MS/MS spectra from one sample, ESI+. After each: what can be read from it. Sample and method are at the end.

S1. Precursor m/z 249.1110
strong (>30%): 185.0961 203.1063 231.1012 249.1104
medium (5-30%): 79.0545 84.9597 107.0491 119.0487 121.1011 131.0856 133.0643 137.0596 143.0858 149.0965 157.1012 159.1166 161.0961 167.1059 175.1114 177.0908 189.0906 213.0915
Unknown. tR 2.8 min.

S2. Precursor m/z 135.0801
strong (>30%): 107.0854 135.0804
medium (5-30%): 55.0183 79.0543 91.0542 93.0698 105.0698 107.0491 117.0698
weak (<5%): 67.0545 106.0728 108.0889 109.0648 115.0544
Composition C9H11O+; not identified further. Confidence 1.00. tR 2.9 min.
Peaks:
55.0183 C3H3O+ loss of C6H8
67.0545 C5H7+ loss of C4H4O
79.0543 C6H7+ loss of C3H4O
91.0542 C7H7+ loss of C2H4O
93.0698 C7H9+ loss of C2H2O
105.0698 C8H9+ loss of CH2O
107.0491 C7H7O+ loss of C2H4
107.0854 C8H11+ loss of CO
117.0698 C9H9+ loss of H2O
135.0804 C9H11O+ precursor

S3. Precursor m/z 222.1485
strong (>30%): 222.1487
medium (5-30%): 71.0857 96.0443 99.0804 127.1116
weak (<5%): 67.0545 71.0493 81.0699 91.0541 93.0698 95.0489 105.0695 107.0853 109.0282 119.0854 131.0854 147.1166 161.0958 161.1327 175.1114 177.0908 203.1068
Composition C13H20NO2+; not identified further. Confidence 0.99. tR 3.0 min.
Peaks:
67.0545 C5H7+ loss of C8H13NO2
71.0493 C4H7O+ loss of C9H13NO
71.0857 C5H11+ loss of C8H9NO2
81.0699 C6H9+ loss of C7H11NO2
91.0541 C7H7+ loss of C6H13NO2
93.0698 C7H9+ loss of C6H11NO2
95.0489 C6H7O+ loss of C7H13NO
96.0443 C5H6NO+ loss of C8H14O
99.0804 C6H11O+ loss of C7H9NO
105.0695 C8H9+ loss of C5H11NO2
107.0853 C8H11+ loss of C5H9NO2
109.0282 C6H5O2+ loss of C7H15N
119.0854 C9H11+ loss of C4H9NO2
127.1116 C8H15O+ loss of C5H5NO
131.0854 C10H11+ loss of C3H9NO2
147.1166 C11H15+ loss of C2H5NO2
161.0958 C11H13O+ loss of C2H7NO
161.1327 C12H17+ loss of CH3NO2
175.1114 C12H15O+ loss of CH5NO
177.0908 C11H13O2+ loss of C2H7N
222.1487 C13H20NO2+ precursor

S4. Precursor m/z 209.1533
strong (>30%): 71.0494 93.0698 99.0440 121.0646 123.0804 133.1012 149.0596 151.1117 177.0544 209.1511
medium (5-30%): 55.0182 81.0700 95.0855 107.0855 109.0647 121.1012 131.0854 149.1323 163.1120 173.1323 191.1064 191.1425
Unassigned. tR 3.1 min.

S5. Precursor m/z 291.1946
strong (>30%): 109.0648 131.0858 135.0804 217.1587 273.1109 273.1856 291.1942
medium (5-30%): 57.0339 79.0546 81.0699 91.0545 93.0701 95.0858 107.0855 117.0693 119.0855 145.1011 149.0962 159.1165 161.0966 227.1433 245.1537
Composition C18H27O3+; not identified further. Confidence 1.00. tR 3.1 min.
Peaks:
57.0339 C3H5O+
79.0546 C6H7+
81.0699 C6H9+
91.0545 C7H7+
93.0701 C7H9+ loss of C11H18O3
95.0858 C7H11+ loss of C11H16O3
107.0855 C8H11+ loss of C10H16O3
109.0648 C7H9O+ loss of C11H18O2
117.0693 C9H9+ loss of C9H18O3
119.0855 C9H11+ loss of C9H16O3
131.0858 C10H11+ loss of C8H16O3
135.0804 C9H11O+ loss of C9H16O2
145.1011 C11H13+ loss of C7H14O3
149.0962 C10H13O+ loss of C8H14O2
159.1165 C12H15+ loss of C6H12O3
161.0966 C11H13O+ loss of C7H14O2
217.1587 C15H21O+ loss of C3H6O2
227.1433 C16H19O+ loss of C2H8O2
245.1537 C16H21O2+ loss of C2H6O
273.1856 C18H25O2+ loss of H2O
291.1942 C18H27O3+ precursor

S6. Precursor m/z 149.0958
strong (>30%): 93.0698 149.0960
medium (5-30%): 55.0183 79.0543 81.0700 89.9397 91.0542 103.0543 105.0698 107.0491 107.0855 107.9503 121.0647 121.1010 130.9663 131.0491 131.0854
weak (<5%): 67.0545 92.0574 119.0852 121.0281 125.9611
Composition C10H13O+; not identified further. Confidence 1.00. tR 3.1 min.
Ranked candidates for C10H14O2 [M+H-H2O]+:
4-cyclohexa-1,5-dien-1-ylbutanoic acid, O=C(O)CCCC1=CCCC=C1 4%
something else 96%
Peaks:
55.0183 C3H3O+ loss of C7H10
67.0545 C5H7+ loss of C5H6O
79.0543 C6H7+ loss of C4H6O
81.0700 C6H9+ loss of C4H4O
91.0542 C7H7+ loss of C3H6O
93.0698 C7H9+ loss of C3H4O
103.0543 C8H7+ loss of C2H6O
105.0698 C8H9+ loss of C2H4O
107.0491 C7H7O+ loss of C3H6
107.0855 C8H11+ loss of C2H2O
119.0852 C9H11+ loss of CH2O
121.0647 C8H9O+ loss of C2H4
121.1010 C9H13+ loss of CO
131.0854 C10H11+ loss of H2O
149.0960 C10H13O+ precursor

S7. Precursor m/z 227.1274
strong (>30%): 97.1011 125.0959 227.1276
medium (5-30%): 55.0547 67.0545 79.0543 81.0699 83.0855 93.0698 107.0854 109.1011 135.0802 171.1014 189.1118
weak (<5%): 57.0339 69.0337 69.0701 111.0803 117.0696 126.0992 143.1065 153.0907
Composition C12H19O4+; not identified further. Confidence 1.00. tR 3.1 min.
Peaks:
55.0547 C4H7+ loss of C8H12O4
67.0545 C5H7+ loss of C7H12O4
69.0337 C4H5O+ loss of C8H14O3
69.0701 C5H9+ loss of C7H10O4
79.0543 C6H7+ loss of C6H12O4
81.0699 C6H9+ loss of C6H10O4
83.0855 C6H11+ loss of C6H8O4
93.0698 C7H9+ loss of C5H10O4
97.1011 C7H13+ loss of C5H6O4
107.0854 C8H11+ loss of C4H8O4
109.1011 C8H13+ loss of C4H6O4
117.0696 C9H9+ loss of C3H10O4
125.0959 C8H13O+ loss of C4H6O3
135.0802 C9H11O+ loss of C3H8O3
143.1065 C8H15O2+ loss of C4H4O2
153.0907 C9H13O2+ loss of C3H6O2
171.1014 C9H15O3+ loss of C3H4O
189.1118 C9H17O4+ loss of C3H2
227.1276 C12H19O4+ precursor

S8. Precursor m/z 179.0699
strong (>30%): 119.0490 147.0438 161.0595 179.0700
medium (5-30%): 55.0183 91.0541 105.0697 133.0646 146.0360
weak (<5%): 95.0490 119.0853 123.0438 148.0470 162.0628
[M+H]+ of Coniferyl aldehyde (C10H10O3); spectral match. COc1cc(C=CC=O)ccc1O A positional isomer or stereoisomer could give the same spectrum. Class: Phenols. tR 3.1 min.
Peaks:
55.0183 C3H3O+ loss of C7H8O2
91.0541 C7H7+ benzyl/tropylium
95.0490 C6H7O+ loss of C4H4O2
105.0697 C8H9+ loss of C2H2O3
119.0490 C8H7O+ loss of C2H4O2
123.0438 C7H7O2+ loss of C3H4O
133.0646 C9H9O+ loss of CH2O2
147.0438 C9H7O2+ coumaroyl acylium
161.0595 C10H9O2+ loss of H2O
179.0700 C10H11O3+ precursor

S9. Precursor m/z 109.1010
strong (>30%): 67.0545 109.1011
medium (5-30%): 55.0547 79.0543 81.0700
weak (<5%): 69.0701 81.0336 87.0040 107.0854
Composition C8H13+; not identified further. Confidence 1.00. tR 3.2 min.
Peaks:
55.0547 C4H7+ loss of C4H6
67.0545 C5H7+ loss of C3H6
79.0543 C6H7+ loss of C2H6
81.0700 C6H9+ loss of C2H4
109.1011 C8H13+ precursor

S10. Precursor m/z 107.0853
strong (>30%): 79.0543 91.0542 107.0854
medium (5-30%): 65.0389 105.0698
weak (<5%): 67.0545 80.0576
Composition C8H11+; not identified further. Confidence 1.00. tR 3.2 min.
Peaks:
65.0389 C5H5+ loss of C3H6
67.0545 C5H7+ loss of C3H4
79.0543 C6H7+ loss of C2H4
91.0542 C7H7+ loss of CH4
107.0854 C8H11+ precursor

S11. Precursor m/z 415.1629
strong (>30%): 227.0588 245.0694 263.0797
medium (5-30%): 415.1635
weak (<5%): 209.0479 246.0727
Not annotated. tR 3.3 min.

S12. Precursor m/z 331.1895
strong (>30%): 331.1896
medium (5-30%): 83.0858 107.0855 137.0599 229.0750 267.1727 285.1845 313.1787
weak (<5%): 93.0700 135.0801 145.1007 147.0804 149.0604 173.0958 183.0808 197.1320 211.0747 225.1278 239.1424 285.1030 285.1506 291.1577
Composition C20H27O4+; not identified further. Confidence 0.99. tR 3.3 min.
Peaks:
83.0858 C6H11+
93.0700 C7H9+
107.0855 C8H11+
135.0801 C9H11O+ loss of C11H16O3
137.0599 C8H9O2+ loss of C12H18O2
145.1007 C11H13+ loss of C9H14O4
147.0804 C10H11O+ loss of C10H16O3
149.0604 C9H9O2+ loss of C11H18O2
173.0958 C12H13O+ loss of C8H14O3
183.0808 C13H11O+ loss of C7H16O3
197.1320 C15H17+ loss of C5H10O4
225.1278 C16H17O+ loss of C4H10O3
239.1424 C17H19O+ loss of C3H8O3
285.1845 C19H25O2+ loss of CH2O2
313.1787 C20H25O3+ loss of H2O
331.1896 C20H27O4+ precursor

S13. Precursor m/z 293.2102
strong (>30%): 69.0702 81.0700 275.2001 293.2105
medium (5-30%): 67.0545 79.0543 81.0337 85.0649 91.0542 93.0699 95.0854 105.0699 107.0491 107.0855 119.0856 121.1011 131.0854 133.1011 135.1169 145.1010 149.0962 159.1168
Likely formula C18H28O3 ([M+H]+, ion C18H29O3+). Likely class: Fatty Acyls. Confidence 0.79. tR 3.3 min.
Peaks:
67.0545 C5H7+
69.0702 C5H9+
79.0543 C6H7+
81.0337 C5H5O+
81.0700 C6H9+
85.0649 C5H9O+
91.0542 C7H7+
93.0699 C7H9+
95.0854 C7H11+ loss of C11H18O3
105.0699 C8H9+ loss of C10H20O3
107.0491 C7H7O+ loss of C11H22O2
107.0855 C8H11+ loss of C10H18O3
119.0856 C9H11+ loss of C9H18O3
121.1011 C9H13+ loss of C9H16O3
131.0854 C10H11+ loss of C8H18O3
133.1011 C10H13+ loss of C8H16O3
135.1169 C10H15+ loss of C8H14O3
145.1010 C11H13+ loss of C7H16O3
149.0962 C10H13O+ loss of C8H16O2
159.1168 C12H15+ loss of C6H14O3
275.2001 C18H27O2+ loss of H2O
293.2105 C18H29O3+ precursor

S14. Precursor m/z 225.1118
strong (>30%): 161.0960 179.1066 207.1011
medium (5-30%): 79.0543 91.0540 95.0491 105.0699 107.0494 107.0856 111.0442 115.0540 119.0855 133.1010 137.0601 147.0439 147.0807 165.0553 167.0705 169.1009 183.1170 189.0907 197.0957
Likely formula C12H16O4 ([M+H]+, ion C12H17O4+). Confidence 0.92. tR 3.3 min.
Peaks:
79.0543 C6H7+ loss of C6H10O4
91.0540 C7H7+ loss of C5H10O4
95.0491 C6H7O+ loss of C6H10O3
105.0699 C8H9+ loss of C4H8O4
107.0494 C7H7O+ loss of C5H10O3
107.0856 C8H11+ loss of C4H6O4
111.0442 C6H7O2+ loss of C6H10O2
115.0540 C9H7+ loss of C3H10O4
119.0855 C9H11+ loss of C3H6O4
133.1010 C10H13+ loss of C2H4O4
137.0601 C8H9O2+ loss of C4H8O2
147.0439 C9H7O2+ loss of C3H10O2
147.0807 C10H11O+ loss of C2H6O3
161.0960 C11H13O+ loss of CH2O2 + H2O
165.0553 C9H9O3+ loss of C3H8O
167.0705 C9H11O3+ loss of C3H6O
179.1066 C11H15O2+ loss of CH2O2
189.0907 C12H13O2+ loss of 2 H2O
207.1011 C12H15O3+ loss of H2O

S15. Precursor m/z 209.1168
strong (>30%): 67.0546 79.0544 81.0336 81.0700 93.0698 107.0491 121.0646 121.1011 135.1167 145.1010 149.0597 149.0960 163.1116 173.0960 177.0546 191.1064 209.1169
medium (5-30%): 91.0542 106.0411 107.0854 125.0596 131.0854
Composition C12H17O3+; not identified further. Confidence 1.00. tR 3.3 min.
Peaks:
67.0546 C5H7+ loss of C7H10O3
79.0544 C6H7+ loss of C6H10O3
81.0336 C5H5O+ loss of C7H12O2
81.0700 C6H9+ loss of C6H8O3
91.0542 C7H7+ loss of C5H10O3
93.0698 C7H9+ loss of C5H8O3
106.0411 C7H6O+•
107.0491 C7H7O+ loss of C5H10O2
107.0854 C8H11+ loss of C4H6O3
121.0646 C8H9O+ loss of C4H8O2
121.1011 C9H13+ loss of C3H4O3
125.0596 C7H9O2+ loss of C5H8O
131.0854 C10H11+ loss of C2H6O3
135.1167 C10H15+ loss of C2H2O3
145.1010 C11H13+ loss of CH2O2 + H2O
149.0597 C9H9O2+ loss of C3H8O
149.0960 C10H13O+ loss of C2H4O2
163.1116 C11H15O+ loss of CH2O2
173.0960 C12H13O+ loss of 2 H2O
191.1064 C12H15O2+ loss of H2O
209.1169 C12H17O3+ precursor

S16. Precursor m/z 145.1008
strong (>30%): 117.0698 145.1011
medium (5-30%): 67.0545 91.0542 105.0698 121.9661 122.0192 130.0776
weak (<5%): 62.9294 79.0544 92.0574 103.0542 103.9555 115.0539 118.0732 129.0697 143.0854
Composition C11H13+; not identified further. Confidence 1.00. Possibly an in-source product of S15. tR 3.3 min.
Peaks:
67.0545 C5H7+ loss of C6H6
79.0544 C6H7+ loss of C5H6
91.0542 C7H7+ loss of C4H6
103.0542 C8H7+ loss of C3H6
105.0698 C8H9+ loss of C3H4
115.0539 C9H7+ loss of C2H6
117.0698 C9H9+ loss of C2H4
130.0776 C10H10+•
145.1011 C11H13+ precursor

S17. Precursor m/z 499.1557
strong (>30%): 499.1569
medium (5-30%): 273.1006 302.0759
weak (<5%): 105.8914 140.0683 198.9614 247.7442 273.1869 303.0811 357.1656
Unassigned. tR 3.3 min.

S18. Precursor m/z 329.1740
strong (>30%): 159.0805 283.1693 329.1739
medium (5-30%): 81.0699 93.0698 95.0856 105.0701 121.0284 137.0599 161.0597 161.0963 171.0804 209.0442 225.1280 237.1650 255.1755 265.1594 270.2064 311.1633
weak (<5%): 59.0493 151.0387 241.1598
Composition C20H25O4+; not identified further. Confidence 1.00. tR 3.4 min.
Peaks:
59.0493 C3H7O+
81.0699 C6H9+
93.0698 C7H9+
95.0856 C7H11+
105.0701 C8H9+
121.0284 C7H5O2+
137.0599 C8H9O2+ loss of C12H16O2
151.0387 C8H7O3+ loss of C12H18O
159.0805 C11H11O+ loss of C9H14O3
161.0597 C10H9O2+ loss of C10H16O2
161.0963 C11H13O+ loss of C9H12O3
171.0804 C12H11O+ loss of C8H14O3
225.1280 C16H17O+ loss of C4H8O3
265.1594 C19H21O+ loss of CH2O2 + H2O
283.1693 C19H23O2+ loss of CH2O2
311.1633 C20H23O3+ loss of H2O
329.1739 C20H25O4+ precursor

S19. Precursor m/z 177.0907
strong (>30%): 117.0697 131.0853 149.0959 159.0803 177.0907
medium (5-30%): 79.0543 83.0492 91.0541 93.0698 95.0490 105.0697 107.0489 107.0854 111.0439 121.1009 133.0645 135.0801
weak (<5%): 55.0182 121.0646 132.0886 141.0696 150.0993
Composition C11H13O2+; not identified further. Confidence 1.00. tR 3.4 min.
Peaks:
55.0182 C3H3O+ loss of C8H10O
79.0543 C6H7+ loss of C5H6O2
83.0492 C5H7O+ loss of C6H6O
91.0541 C7H7+ loss of C4H6O2
93.0698 C7H9+ loss of C4H4O2
95.0490 C6H7O+ loss of C5H6O
105.0697 C8H9+ loss of C3H4O2
107.0489 C7H7O+ loss of C4H6O
107.0854 C8H11+ loss of C3H2O2
111.0439 C6H7O2+ loss of C5H6
117.0697 C9H9+ loss of C2H4O2
121.0646 C8H9O+ loss of C3H4O
121.1009 C9H13+ loss of C2O2
131.0853 C10H11+ loss of CH2O2
133.0645 C9H9O+ loss of C2H4O
135.0801 C9H11O+ loss of C2H2O
141.0696 C11H9+ loss of 2 H2O
149.0959 C10H13O+ loss of CO
159.0803 C11H11O+ loss of H2O
177.0907 C11H13O2+ precursor

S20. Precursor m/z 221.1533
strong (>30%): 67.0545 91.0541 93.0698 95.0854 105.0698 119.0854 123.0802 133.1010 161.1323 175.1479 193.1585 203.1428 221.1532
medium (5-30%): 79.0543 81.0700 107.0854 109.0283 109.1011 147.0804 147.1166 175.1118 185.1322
Composition C14H21O2+; not identified further. Confidence 1.00. tR 3.4 min.
Peaks:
67.0545 C5H7+ loss of C9H14O2
79.0543 C6H7+ loss of C8H14O2
81.0700 C6H9+ loss of C8H12O2
91.0541 C7H7+ loss of C7H14O2
93.0698 C7H9+ loss of C7H12O2
95.0854 C7H11+ loss of C7H10O2
105.0698 C8H9+ loss of C6H12O2
107.0854 C8H11+ loss of C6H10O2
109.0283 C6H5O2+ loss of C8H16
109.1011 C8H13+ loss of C6H8O2
119.0854 C9H11+ loss of C5H10O2
123.0802 C8H11O+ loss of C6H10O
133.1010 C10H13+ loss of C4H8O2
147.0804 C10H11O+ loss of C4H10O
147.1166 C11H15+ loss of C3H6O2
161.1323 C12H17+ loss of C2H4O2
175.1118 C12H15O+ loss of C2H6O
175.1479 C13H19+ loss of CH2O2
185.1322 C14H17+ loss of 2 H2O
193.1585 C13H21O+ loss of CO
203.1428 C14H19O+ loss of H2O
221.1532 C14H21O2+ precursor

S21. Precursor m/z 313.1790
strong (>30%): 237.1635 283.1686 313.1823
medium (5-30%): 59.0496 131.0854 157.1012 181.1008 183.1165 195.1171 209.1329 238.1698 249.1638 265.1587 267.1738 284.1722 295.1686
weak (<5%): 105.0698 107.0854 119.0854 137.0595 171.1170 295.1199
Unassigned. tR 3.4 min.

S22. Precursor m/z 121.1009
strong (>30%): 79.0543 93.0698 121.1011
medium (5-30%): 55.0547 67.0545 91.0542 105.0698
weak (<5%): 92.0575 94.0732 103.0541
Composition C9H13+; not identified further. Confidence 1.00. tR 3.4 min.
Peaks:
55.0547 C4H7+ loss of C5H6
67.0545 C5H7+ loss of C4H6
79.0543 C6H7+ loss of C3H6
91.0542 C7H7+ loss of C2H6
93.0698 C7H9+ loss of C2H4
105.0698 C8H9+ loss of CH4
121.1011 C9H13+ precursor

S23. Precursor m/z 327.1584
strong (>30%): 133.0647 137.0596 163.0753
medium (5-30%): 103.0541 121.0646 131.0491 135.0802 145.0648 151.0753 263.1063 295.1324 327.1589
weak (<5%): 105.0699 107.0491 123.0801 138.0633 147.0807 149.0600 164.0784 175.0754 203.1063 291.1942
Composition C20H23O4+; not identified further. Confidence 1.00. tR 3.4 min.
Ranked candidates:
Secoisolariciresinol, COc1cc(CC(CO)C(CO)Cc2ccc(O)c(OC)c2)ccc1O as [M+H-2H2O]+ 30%
COc1ccc2c(c1)CC(C1COc3ccc(OC)cc3C1)CO2 as [M+H]+ 3%
something else 67%
Peaks:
103.0541 C8H7+
105.0699 C8H9+
121.0646 C8H9O+
131.0491 C9H7O+ loss of C11H16O3
133.0647 C9H9O+ loss of C11H14O3
135.0802 C9H11O+ loss of C11H12O3
137.0596 C8H9O2+ loss of C12H14O2
145.0648 C10H9O+ loss of C10H14O3
151.0753 C9H11O2+ loss of C11H12O2
163.0753 C10H11O2+ loss of C10H12O2
175.0754 C11H11O2+ loss of C9H12O2
263.1063 C18H15O2+ loss of C2H8O2
295.1324 C19H19O3+ loss of CH4O
327.1589 C20H23O4+ precursor

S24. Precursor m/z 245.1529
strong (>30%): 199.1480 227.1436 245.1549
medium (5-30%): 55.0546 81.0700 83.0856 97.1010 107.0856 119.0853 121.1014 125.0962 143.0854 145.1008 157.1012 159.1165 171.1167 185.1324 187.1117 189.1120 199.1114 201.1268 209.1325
Composition C16H21O2+; not identified further. Confidence 0.99. tR 3.4 min.
Peaks:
55.0546 C4H7+ loss of C12H14O2
81.0700 C6H9+ loss of C10H12O2
83.0856 C6H11+ loss of C10H10O2
97.1010 C7H13+ loss of C9H8O2
107.0856 C8H11+ loss of C8H10O2
119.0853 C9H11+ loss of C7H10O2
121.1014 C9H13+ loss of C7H8O2
125.0962 C8H13O+ loss of C8H8O
143.0854 C11H11+ loss of C5H10O2
145.1008 C11H13+ loss of C5H8O2
157.1012 C12H13+ loss of C4H8O2
159.1165 C12H15+ loss of C4H6O2
171.1167 C13H15+ loss of C3H6O2
185.1324 C14H17+ loss of C2H4O2
187.1117 C13H15O+ loss of C3H6O
199.1114 C14H15O+ loss of C2H6O
199.1480 C15H19+ loss of CH2O2
201.1268 C14H17O+ loss of C2H4O
209.1325 C16H17+ loss of 2 H2O
227.1436 C16H19O+ loss of H2O
245.1549 C16H21O2+ precursor

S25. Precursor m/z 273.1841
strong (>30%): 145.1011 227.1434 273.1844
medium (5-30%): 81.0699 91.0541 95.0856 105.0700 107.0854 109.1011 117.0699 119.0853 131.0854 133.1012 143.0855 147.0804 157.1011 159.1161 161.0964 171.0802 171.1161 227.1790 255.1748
Composition C18H25O2+; not identified further. Confidence 1.00. tR 3.4 min.
Peaks:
81.0699 C6H9+ loss of C12H16O2
91.0541 C7H7+ loss of C11H18O2
95.0856 C7H11+ loss of C11H14O2
105.0700 C8H9+ loss of C10H16O2
107.0854 C8H11+ loss of C10H14O2
109.1011 C8H13+ loss of C10H12O2
117.0699 C9H9+ loss of C9H16O2
119.0853 C9H11+ loss of C9H14O2
131.0854 C10H11+ loss of C8H14O2
133.1012 C10H13+ loss of C8H12O2
143.0855 C11H11+ loss of C7H14O2
145.1011 C11H13+ loss of C7H12O2
147.0804 C10H11O+ loss of C8H14O
157.1011 C12H13+ loss of C6H12O2
159.1161 C12H15+ loss of C6H10O2
161.0964 C11H13O+ loss of C7H12O
171.0802 C12H11O+ loss of C6H14O
171.1161 C13H15+ loss of C5H10O2
227.1434 C16H19O+ loss of C2H6O
227.1790 C17H23+ loss of CH2O2
255.1748 C18H23O+ loss of H2O
273.1844 C18H25O2+ precursor

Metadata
Mass spectrometer: Q Exactive
Study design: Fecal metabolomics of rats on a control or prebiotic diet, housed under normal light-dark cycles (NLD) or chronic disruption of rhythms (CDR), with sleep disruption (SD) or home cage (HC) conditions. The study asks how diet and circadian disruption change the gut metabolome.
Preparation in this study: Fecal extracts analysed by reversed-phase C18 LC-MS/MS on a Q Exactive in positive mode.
This injection: run type: medium control
Study: ONR Primary - Rat - fecal
Tags: ONR, Stool, metabolomics, sleep, GNPS
MassIVE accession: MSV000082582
